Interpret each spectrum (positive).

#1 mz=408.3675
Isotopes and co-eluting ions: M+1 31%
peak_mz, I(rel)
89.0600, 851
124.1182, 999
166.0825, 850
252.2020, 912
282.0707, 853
Not annotated. Retention 26 s. Energy setting: 50.

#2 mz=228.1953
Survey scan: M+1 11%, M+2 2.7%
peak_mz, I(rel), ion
67.0541, 940, C5H7+ loss of C8H19NO2
81.0698, 564, C6H9+ loss of C7H17NO2
95.0852, 999, C7H11+ loss of C6H15NO2
109.1020, 678, C8H13+ loss of C5H13NO2
Composition C13H26NO2+; not identified further. Retention 26 s. Energy setting: 50.

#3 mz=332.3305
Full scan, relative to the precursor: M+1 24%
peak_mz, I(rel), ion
58.0651, 371, C3H8N+
91.0541, 999, C7H7+
240.2684, 226, C16H34N+ loss of C7H8
332.3308, 735, precursor
[M]+ of C23H42N: Benzyl-dimethyl-tetradecylammonium, CCCCCCCCCCCCCC[N+](C)(C)Cc1ccccc1, or an isomer much like it. Class: Benzene and substituted derivatives. Retention 25 s. Energy setting: 50.
Possible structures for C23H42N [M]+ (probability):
Benzyl-dimethyl-tetradecylammonium, CCCCCCCCCCCCCC[N+](C)(C)Cc1ccccc1, p=0.97
not listed, p=0.03

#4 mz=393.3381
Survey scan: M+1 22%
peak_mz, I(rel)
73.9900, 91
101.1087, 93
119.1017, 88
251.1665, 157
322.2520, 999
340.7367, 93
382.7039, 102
Not annotated. Retention 29 s. Energy setting: 50.

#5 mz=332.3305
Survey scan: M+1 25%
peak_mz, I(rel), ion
58.0650, 408, C3H8N+
91.0541, 999, C7H7+
240.2685, 248, C16H34N+ loss of C7H8
332.3306, 764, precursor
[M]+ of C23H42N: Benzyl-dimethyl-tetradecylammonium, CCCCCCCCCCCCCC[N+](C)(C)Cc1ccccc1, or an isomer much like it. Class: Benzene and substituted derivatives. Retention 30 s. Energy setting: 50.
Possible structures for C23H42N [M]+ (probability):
Benzyl-dimethyl-tetradecylammonium, CCCCCCCCCCCCCC[N+](C)(C)Cc1ccccc1, p=0.97
not listed, p=0.03

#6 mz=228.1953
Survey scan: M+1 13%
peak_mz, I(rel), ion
57.0699, 515, C4H9+ loss of C9H17NO2
67.0543, 777, C5H7+ loss of C8H19NO2
95.0853, 999, C7H11+ loss of C6H15NO2
186.1726, 391, 
Composition C13H26NO2+; not identified further. Retention 31 s. Energy setting: 50.

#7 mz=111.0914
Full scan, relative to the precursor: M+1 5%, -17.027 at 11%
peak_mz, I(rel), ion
70.0445, 40, 
70.0651, 227, C4H8N+ loss of C2H3N
89.1112, 32, 
91.0055, 47, 
93.9024, 36, 
111.0916, 999, precursor
Composition C6H11N2+; not identified further. Retention 22 s. Energy setting: 50.

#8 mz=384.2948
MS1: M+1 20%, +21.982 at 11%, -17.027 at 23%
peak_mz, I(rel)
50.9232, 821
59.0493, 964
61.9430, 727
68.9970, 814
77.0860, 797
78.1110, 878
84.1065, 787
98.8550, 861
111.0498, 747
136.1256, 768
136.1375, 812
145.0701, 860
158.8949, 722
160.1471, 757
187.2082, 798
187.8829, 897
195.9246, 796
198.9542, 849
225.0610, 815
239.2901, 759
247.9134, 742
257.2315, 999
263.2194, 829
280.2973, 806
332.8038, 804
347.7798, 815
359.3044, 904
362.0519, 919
Unknown. Retention 29 s. Energy setting: 50.

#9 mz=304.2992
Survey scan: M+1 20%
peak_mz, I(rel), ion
58.0650, 350, C3H8N+
91.0541, 999, C7H7+
212.2373, 241, C14H30N+ loss of C7H8
304.2996, 559, precursor
[M]+ of C21H38N: Benzododecinium, CCCCCCCCCCCC[N+](C)(C)Cc1ccccc1, or an isomer much like it. Class: Benzene and substituted derivatives. Retention 25 s. Energy setting: 50.
Possible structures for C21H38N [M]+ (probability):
Benzododecinium, CCCCCCCCCCCC[N+](C)(C)Cc1ccccc1, p=0.97
not listed, p=0.03

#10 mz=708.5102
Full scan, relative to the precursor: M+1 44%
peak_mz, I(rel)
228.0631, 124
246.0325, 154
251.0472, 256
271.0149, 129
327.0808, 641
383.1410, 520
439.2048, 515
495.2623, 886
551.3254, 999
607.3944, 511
No confident match or formula. Retention 23 s. Energy setting: 50.

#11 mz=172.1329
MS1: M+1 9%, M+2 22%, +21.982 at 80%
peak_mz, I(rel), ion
67.0543, 999, C5H7+ loss of C4H11NO2
84.0333, 284, 
108.8515, 305, 
109.1011, 892, C8H13+ loss of CH5NO2
Composition C9H18NO2+; not identified further. Retention 26 s. Energy setting: 50.

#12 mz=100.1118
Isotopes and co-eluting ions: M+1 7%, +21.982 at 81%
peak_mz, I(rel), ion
55.0542, 382, C4H7+ loss of C2H7N
83.0854, 382, C6H11+ loss of NH3
100.1120, 999, precursor
Composition C6H14N+; not identified further. Retention 24 s. Energy setting: 50.

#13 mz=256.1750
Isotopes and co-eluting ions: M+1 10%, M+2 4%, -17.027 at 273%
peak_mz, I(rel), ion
57.0698, 704, C4H9+ loss of C6H17NO6
83.9427, 755, 
89.0596, 999, C4H9O2+ loss of C6H17NO4
133.0856, 939, C6H13O3+ loss of C4H13NO3
Composition C10H26NO6+; not identified further. This ion alone may not settle the call. Retention 22 s. Energy setting: 50.

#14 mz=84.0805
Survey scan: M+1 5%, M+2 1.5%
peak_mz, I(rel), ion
42.0338, 999, C2H4N+ loss of C3H6
43.0372, 195, 
72.0025, 141, 
Composition C5H10N+; not identified further. May be an in-source fragment. Retention 27 s. Energy setting: 50.

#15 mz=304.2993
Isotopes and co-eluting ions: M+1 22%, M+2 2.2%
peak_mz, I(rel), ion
58.0650, 364, C3H8N+
91.0541, 999, C7H7+
212.2368, 182, C14H30N+ loss of C7H8
304.2996, 552, precursor
Composition C21H38N+; not identified further. Class: Benzene and substituted derivatives. Retention 30 s. Energy setting: 50.

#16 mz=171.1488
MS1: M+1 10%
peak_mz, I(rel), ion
46.0651, 999, C2H8N+ loss of C7H11NO
55.0543, 267, C4H7+ loss of C5H12N2O
72.0446, 819, C3H6NO+ loss of C6H13N
83.0856, 291, C6H11+ loss of C3H8N2O
87.9563, 200, 
89.0709, 550, C3H9N2O+ loss of C6H10
171.1496, 639, precursor
3-Cyclohexyl-1,1-dimethylurea, CN(C)C(=O)NC1CCCCC1; C9H18N2O, [M+H]+. No standard was run. Class: Organic carbonic acids and derivatives. Retention 31 s. Energy setting: 50.
Possible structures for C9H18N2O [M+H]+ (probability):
3-Cyclohexyl-1,1-dimethylurea, CN(C)C(=O)NC1CCCCC1, p=0.92
not listed, p=0.08

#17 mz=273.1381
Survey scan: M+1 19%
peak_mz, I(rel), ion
129.0745, 246, 
148.0002, 212, 
167.0729, 699, C12H9N+•
180.0811, 999, C13H10N+ loss of C6H7N
181.0897, 355, 
273.1377, 327, precursor
Composition C19H17N2+; not identified further. Retention 24 s. Energy setting: 50.

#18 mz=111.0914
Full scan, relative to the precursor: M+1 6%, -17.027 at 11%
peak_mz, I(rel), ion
51.9451, 45, 
70.0650, 223, C4H8N+ loss of C2H3N
108.0519, 37, 
111.0915, 999, precursor
Composition C6H11N2+; not identified further. Retention 26 s. Energy setting: 50.

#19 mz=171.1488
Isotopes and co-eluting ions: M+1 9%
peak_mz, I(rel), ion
46.0651, 999, C2H8N+ loss of C7H11NO
55.0544, 195, C4H7+ loss of C5H12N2O
72.0446, 726, C3H6NO+ loss of C6H13N
83.0856, 254, C6H11+ loss of C3H8N2O
89.0711, 537, C3H9N2O+ loss of C6H10
101.0967, 173, C6H13O+ loss of C3H6N2
133.9871, 183, 
171.1494, 661, precursor
3-Cyclohexyl-1,1-dimethylurea, CN(C)C(=O)NC1CCCCC1; C9H18N2O, [M+H]+. No standard was run. Class: Organic carbonic acids and derivatives. Retention 21 s. Energy setting: 50.
Possible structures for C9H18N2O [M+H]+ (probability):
3-Cyclohexyl-1,1-dimethylurea, CN(C)C(=O)NC1CCCCC1, p=0.92
not listed, p=0.08

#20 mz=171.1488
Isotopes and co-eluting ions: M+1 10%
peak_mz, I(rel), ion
46.0651, 999, C2H8N+ loss of C7H11NO
55.0543, 330, C4H7+ loss of C5H12N2O
65.9701, 249, 
72.0445, 828, C3H6NO+ loss of C6H13N
83.0854, 394, C6H11+ loss of C3H8N2O
89.0710, 860, C3H9N2O+ loss of C6H10
116.8924, 283, 
133.8833, 230, 
171.1491, 893, precursor
3-Cyclohexyl-1,1-dimethylurea, CN(C)C(=O)NC1CCCCC1; C9H18N2O, [M+H]+. No standard was run. Class: Organic carbonic acids and derivatives. Retention 26 s. Energy setting: 50.
Possible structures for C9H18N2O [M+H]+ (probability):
3-Cyclohexyl-1,1-dimethylurea, CN(C)C(=O)NC1CCCCC1, p=0.91
not listed, p=0.09

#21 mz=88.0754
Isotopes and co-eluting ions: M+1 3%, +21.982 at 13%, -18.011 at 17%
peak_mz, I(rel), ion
65.8850, 129, 
70.0651, 333, C4H8N+ loss of H2O
76.9337, 118, 
88.0756, 999, precursor
Composition C4H10NO+; not identified further. May be an in-source fragment. Retention 22 s. Energy setting: 50.

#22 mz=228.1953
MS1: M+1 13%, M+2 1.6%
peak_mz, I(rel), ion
55.0543, 927, C4H7+ loss of C9H19NO2
67.0542, 668, C5H7+ loss of C8H19NO2
87.1012, 501, 
95.0853, 999, C7H11+ loss of C6H15NO2
109.1013, 587, C8H13+ loss of C5H13NO2
135.9640, 554, 
146.0897, 569, 
Composition C13H26NO2+; not identified further. Retention 22 s. Energy setting: 50.

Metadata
MS platform: Thermo Orbitrap Exploris 240
This injection: run type: blank
Dataset: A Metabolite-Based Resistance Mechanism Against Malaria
